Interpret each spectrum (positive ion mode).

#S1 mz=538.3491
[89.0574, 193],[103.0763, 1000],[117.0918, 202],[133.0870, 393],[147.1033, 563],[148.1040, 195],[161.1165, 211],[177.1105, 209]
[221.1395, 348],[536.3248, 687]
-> Formula only (level 4): ion C24H44N9O5+; adduct uncertain. RT = 4.3 min.
Peaks:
  103.0763: C5H11O2+
  117.0918: C6H13O2+
  147.1033: C7H15O3+

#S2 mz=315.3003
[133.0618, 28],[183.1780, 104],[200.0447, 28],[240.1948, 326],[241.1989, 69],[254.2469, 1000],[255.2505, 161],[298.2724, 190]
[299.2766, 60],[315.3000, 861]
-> Likely formula C18H38N2O2 ([M+H]+, ion C18H39N2O2+). RT = 5.1 min.
Peaks:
  254.2469: C16H32NO+ (C2H7NO lost)
  298.2724: C18H36NO2+ (NH3 lost)
  315.3000: C18H39N2O2+ precursor

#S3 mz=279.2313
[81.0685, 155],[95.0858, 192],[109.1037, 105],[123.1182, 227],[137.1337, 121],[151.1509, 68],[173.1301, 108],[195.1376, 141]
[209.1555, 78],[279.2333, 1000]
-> The ion is C18H31O2+. RT = 5.9 min.
Peaks:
  81.0685: C6H9+
  95.0858: C7H11+
  123.1182: C9H15+
  137.1337: C10H17+
  195.1376: C12H19O2+ (C6H12 lost)
  209.1555: C13H21O2+ (C5H10 lost)
  279.2333: C18H31O2+ precursor

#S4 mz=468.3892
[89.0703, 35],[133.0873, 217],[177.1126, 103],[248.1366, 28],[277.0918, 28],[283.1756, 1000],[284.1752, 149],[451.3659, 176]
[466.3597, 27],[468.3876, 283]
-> Likely formula C24H50O7 ([M+NH4]+, ion C24H54NO7+). RT = 6.5 min.
Structure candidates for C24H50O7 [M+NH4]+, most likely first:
  45% Hexaethylene glycol monododecyl ether, CCCCCCCCCCCCOCCOCCOCCOCCOCCOCCO
  4% CCCCCCCCCCC(C)OCCOCCOCCOCCOCCOCCO (in silico)
  3% CCCCCCCC(CCCC)OCCOCCOCCOCCOCCOCCO
  48% not listed
Peaks:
  283.1756: C12H27O7+
  451.3659: C24H51O7+ (NH3 lost)
  468.3876: C24H54NO7+ precursor

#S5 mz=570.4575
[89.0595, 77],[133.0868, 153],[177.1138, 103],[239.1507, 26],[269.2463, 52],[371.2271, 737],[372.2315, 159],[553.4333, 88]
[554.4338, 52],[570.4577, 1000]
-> Likely formula C29H60O9 ([M+NH4]+, ion C29H64NO9+). RT = 6.9 min.
Structure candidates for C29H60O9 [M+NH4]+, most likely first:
  23% CCCCCCCCCCCC(C)OCCOCCOCCOCCOCCOCCOCCOCCO
  6% CCCCCCCCCCCCCOCCOCCOCCOCCOCCOCCOCCOCCO
  3% CCCCCCC(CCCCCC)OCCOCCOCCOCCOCCOCCOCCOCCO (in silico)
  68% not listed
Peaks:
  89.0595: C4H9O2+
  133.0868: C6H13O3+
  177.1138: C8H17O4+
  269.2463: C17H33O2+
  371.2271: C16H35O9+
  553.4333: C29H61O9+ (NH3 lost)
  570.4577: C29H64NO9+ precursor

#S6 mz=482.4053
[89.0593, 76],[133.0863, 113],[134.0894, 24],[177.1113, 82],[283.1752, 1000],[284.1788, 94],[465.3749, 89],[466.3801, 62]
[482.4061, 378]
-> Likely formula C25H52O7 ([M+NH4]+, ion C25H56NO7+). Likely class: Organooxygen compounds. RT = 6.9 min.
Structure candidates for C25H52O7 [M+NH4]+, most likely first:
  30% CCCCCCCCCCCCCOCCOCCOCCOCCOCCOCCO
  6% CCCCCCCCCCCC(C)OCCOCCOCCOCCOCCOCCO (in silico)
  3% CCCCCCC(CCCCC)COCCOCCOCCOCCOCCOCCO
  61% not listed
Peaks:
  283.1752: C12H27O7+
  465.3749: C25H53O7+ (NH3 lost)
  482.4061: C25H56NO7+ precursor

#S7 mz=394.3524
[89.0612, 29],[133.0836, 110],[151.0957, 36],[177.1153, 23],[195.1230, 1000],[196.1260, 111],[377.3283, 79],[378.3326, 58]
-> Likely formula C21H44O5 ([M+NH4]+, ion C21H48NO5+). RT = 6.9 min.
Structure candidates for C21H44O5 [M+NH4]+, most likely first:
  43% 2-[2-[2-(2-tridecoxyethoxy)ethoxy]ethoxy]ethanol, CCCCCCCCCCCCCOCCOCCOCCOCCO
  3% 2-[2-[2-(2-tridecan-7-yloxyethoxy)ethoxy]ethoxy]ethanol, CCCCCCC(CCCCCC)OCCOCCOCCOCCO
  3% CCCCCCCCCCCC(C)OCCOCCOCCOCCO (in silico)
  51% not listed
Peaks:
  195.1230: C8H19O5+
  377.3283: C21H45O5+ (NH3 lost)

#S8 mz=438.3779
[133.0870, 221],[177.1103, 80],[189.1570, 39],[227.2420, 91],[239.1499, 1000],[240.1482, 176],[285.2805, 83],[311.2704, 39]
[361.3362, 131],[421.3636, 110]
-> The ion is C23H52NO6+. This ion alone may not settle the call. RT = 6.9 min.
Peaks:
  239.1499: C10H23O6+

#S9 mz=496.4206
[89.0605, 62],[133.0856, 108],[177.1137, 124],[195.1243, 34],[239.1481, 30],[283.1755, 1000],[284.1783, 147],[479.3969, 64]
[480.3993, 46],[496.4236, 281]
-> Likely formula C26H54O7 ([M+NH4]+, ion C26H58NO7+). RT = 7.2 min.
Structure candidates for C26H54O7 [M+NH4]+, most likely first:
  28% 3,6,9,12,15,18-Hexaoxadotriacontan-1-ol, CCCCCCCCCCCCCCOCCOCCOCCOCCOCCOCCO
  5% CCCCCCCCCCCCC(C)OCCOCCOCCOCCOCCOCCO (in silico)
  67% not listed
Peaks:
  283.1755: C12H27O7+
  479.3969: C26H55O7+ (NH3 lost)
  496.4236: C26H58NO7+ precursor

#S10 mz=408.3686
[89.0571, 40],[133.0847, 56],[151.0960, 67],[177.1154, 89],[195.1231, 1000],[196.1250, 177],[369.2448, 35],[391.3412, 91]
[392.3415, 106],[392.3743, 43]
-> Likely formula C22H46O5 ([M+NH4]+, ion C22H50NO5+). Likely class: Organooxygen compounds. RT = 7.3 min.
Structure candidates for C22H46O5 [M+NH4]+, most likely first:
  50% 2-[2-[2-(2-tetradecoxyethoxy)ethoxy]ethoxy]ethanol, CCCCCCCCCCCCCCOCCOCCOCCOCCO
  50% not listed
Peaks:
  151.0960: C6H15O4+
  195.1231: C8H19O5+
  391.3412: C22H47O5+ (NH3 lost)
  392.3415: C21H46NO5+ (CH4 lost)

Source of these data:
Species: Homo sapiens
Mass spectrometer: maXis
Sample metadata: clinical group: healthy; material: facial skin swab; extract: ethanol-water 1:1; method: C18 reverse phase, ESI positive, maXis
Title: Shiseido skin samples
